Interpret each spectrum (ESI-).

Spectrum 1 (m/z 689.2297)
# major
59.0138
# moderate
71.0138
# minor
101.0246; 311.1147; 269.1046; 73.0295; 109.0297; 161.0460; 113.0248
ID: C30H41O18-; most likely C29H40O16 as [M+HCOO]-. No structure assigned. CE 27.5.
Fragment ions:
  59.0138 C2H3O2-
  71.0138 C3H3O2-

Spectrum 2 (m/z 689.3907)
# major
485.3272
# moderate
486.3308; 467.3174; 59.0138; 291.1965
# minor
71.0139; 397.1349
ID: No annotation. CE 27.5.

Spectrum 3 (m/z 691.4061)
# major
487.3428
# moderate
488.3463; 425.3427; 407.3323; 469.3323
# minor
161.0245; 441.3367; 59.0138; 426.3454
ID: C38H59O11-; most likely C38H60O11 as [M-H]-. No structure assigned. Likely class: Prenol lipids. CE 27.5.
Fragment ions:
  161.0245 C9H5O3-
  407.3323 C29H43O-
  425.3427 C29H45O2-
  469.3323 C30H45O4-
  487.3428 C30H47O5-
Ranked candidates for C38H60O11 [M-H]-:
  CC(=O)OCC1OC(OC(=O)C23CCC(C)C(C)(O)C2C2=CCC4C5(C)CC(O)C(O)C(C)(C)C5CCC4(C)C2(C)CC3)C(O)C(O)C1O, p=0.29
  none of these, p=0.71

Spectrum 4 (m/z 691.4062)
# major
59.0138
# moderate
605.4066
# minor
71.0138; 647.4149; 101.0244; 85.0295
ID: Ion formula C38H59O11-; adduct and structure open. CE 27.5.
Fragment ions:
  59.0138 C2H3O2-
  605.4066 C35H57O8-

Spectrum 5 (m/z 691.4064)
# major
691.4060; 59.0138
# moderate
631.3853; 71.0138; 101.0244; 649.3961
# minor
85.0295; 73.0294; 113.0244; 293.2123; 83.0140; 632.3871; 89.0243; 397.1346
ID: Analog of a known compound (CC(=O)OCC1OC(OC2CCC34CC35CC(O)C3(C)C(C(C)CCC=C(C)C(=O)O)C(O)CC3(C)C5CCC4C2(C)C)C(O)C(O)C1OC1OCC(O)C(O)C1O); mass difference -132.0423, -C5H8O4. 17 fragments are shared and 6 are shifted. That gives C38H60O11 ([M-H]-). Probably a pentose removed; the site is not known. The scaffold is a hypothesis. CE 27.5.
Fragment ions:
  59.0138 C2H3O2-
  71.0138 C3H3O2-
  73.0294 C3H5O2-
  83.0140 C4H3O2-
  85.0295 C4H5O2-
  89.0243 C3H5O3-
  101.0244 C4H5O3-
  113.0244 C5H5O3-
  631.3853 C36H55O9-
  649.3961 C36H57O10-
  691.4060 C38H59O11- precursor

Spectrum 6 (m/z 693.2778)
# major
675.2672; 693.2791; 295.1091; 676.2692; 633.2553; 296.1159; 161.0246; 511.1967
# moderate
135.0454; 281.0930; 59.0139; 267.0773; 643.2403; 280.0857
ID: Ion formula C35H41N4O11-; adduct and structure open. CE 27.5.
Fragment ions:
  59.0139 C2H3O2-
  135.0454 C8H7O2-
  161.0246 C9H5O3-
  267.0773 C15H11N2O3-
  280.0857 C16H12N2O3-•
  281.0930 C16H13N2O3-
  295.1091 C17H15N2O3-
  511.1967 C26H29N3O8-•
  675.2672 C35H39N4O10-
  693.2791 C35H41N4O11- precursor

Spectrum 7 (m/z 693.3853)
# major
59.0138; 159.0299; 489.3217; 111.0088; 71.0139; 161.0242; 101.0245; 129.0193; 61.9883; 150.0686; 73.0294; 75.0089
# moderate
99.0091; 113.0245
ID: Ion formula C37H57O12-; adduct and structure open. CE 27.5.
Fragment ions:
  59.0138 C2H3O2-
  71.0139 C3H3O2-
  73.0294 C3H5O2-
  75.0089 C2H3O3-
  99.0091 C4H3O3-
  101.0245 C4H5O3-
  111.0088 C5H3O3-
  113.0245 C5H5O3-
  129.0193 C5H5O4-
  150.0686 C9H10O2-•
  159.0299 C6H7O5-
  161.0242 C9H5O3-

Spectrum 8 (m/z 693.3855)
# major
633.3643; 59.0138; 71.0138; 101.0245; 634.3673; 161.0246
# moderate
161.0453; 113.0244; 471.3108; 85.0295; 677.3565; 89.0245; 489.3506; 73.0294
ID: Ion formula C37H57O12-; adduct and structure open. CE 27.5.
Fragment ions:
  59.0138 C2H3O2-
  71.0138 C3H3O2-
  73.0294 C3H5O2-
  85.0295 C4H5O2-
  89.0245 C3H5O3-
  101.0245 C4H5O3-
  113.0244 C5H5O3-
  161.0246 C9H5O3-
  161.0453 C6H9O5-
  633.3643 C35H53O10-
  677.3565 C36H53O12-

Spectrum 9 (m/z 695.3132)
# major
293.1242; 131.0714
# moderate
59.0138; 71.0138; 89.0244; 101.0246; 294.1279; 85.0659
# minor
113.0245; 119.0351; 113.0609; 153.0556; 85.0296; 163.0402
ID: Level 4: C31H51O17-. CE 27.5.
Fragment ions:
  59.0138 C2H3O2-
  71.0138 C3H3O2-
  85.0659 C5H9O-
  89.0244 C3H5O3-
  101.0246 C4H5O3-
  113.0245 C5H5O3-
  119.0351 C4H7O4-
  131.0714 C6H11O3-
  293.1242 C12H21O8-

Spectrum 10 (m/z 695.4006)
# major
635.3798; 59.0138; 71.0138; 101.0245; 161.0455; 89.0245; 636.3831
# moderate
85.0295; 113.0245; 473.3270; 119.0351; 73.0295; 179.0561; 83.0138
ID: Ion formula C37H59O12-; adduct and structure open. CE 27.5.
Fragment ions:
  59.0138 C2H3O2-
  71.0138 C3H3O2-
  73.0295 C3H5O2-
  83.0138 C4H3O2-
  85.0295 C4H5O2-
  89.0245 C3H5O3-
  101.0245 C4H5O3-
  113.0245 C5H5O3-
  119.0351 C4H7O4-
  161.0455 C6H9O5-
  179.0561 C6H11O6-
  473.3270 C29H45O5-
  635.3798 C35H55O10-

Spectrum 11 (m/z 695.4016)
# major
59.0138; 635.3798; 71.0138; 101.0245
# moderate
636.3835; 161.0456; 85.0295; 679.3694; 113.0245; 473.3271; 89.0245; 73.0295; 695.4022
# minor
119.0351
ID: Ion formula C37H59O12-; adduct and structure open. CE 27.5.
Fragment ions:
  59.0138 C2H3O2-
  71.0138 C3H3O2-
  73.0295 C3H5O2-
  85.0295 C4H5O2-
  89.0245 C3H5O3-
  101.0245 C4H5O3-
  113.0245 C5H5O3-
  119.0351 C4H7O4-
  161.0456 C6H9O5-
  473.3271 C29H45O5-
  635.3798 C35H55O10-
  679.3694 C36H55O12-
  695.4022 C37H59O12- precursor

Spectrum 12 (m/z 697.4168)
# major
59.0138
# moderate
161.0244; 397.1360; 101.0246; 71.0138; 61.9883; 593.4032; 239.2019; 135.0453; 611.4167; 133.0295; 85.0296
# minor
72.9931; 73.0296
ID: Ion formula C37H61O12-; adduct and structure open. CE 27.5.
Fragment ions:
  59.0138 C2H3O2-
  71.0138 C3H3O2-
  72.9931 C2HO3-
  73.0296 C3H5O2-
  85.0296 C4H5O2-
  101.0246 C4H5O3-
  133.0295 C8H5O2-
  135.0453 C8H7O2-
  161.0244 C9H5O3-
  239.2019 C15H27O2-
  397.1360 C15H25O12-
  611.4167 C34H59O9-

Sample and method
Study organism: Perilla frutescens
Acquired on: Q Exactive
Dataset: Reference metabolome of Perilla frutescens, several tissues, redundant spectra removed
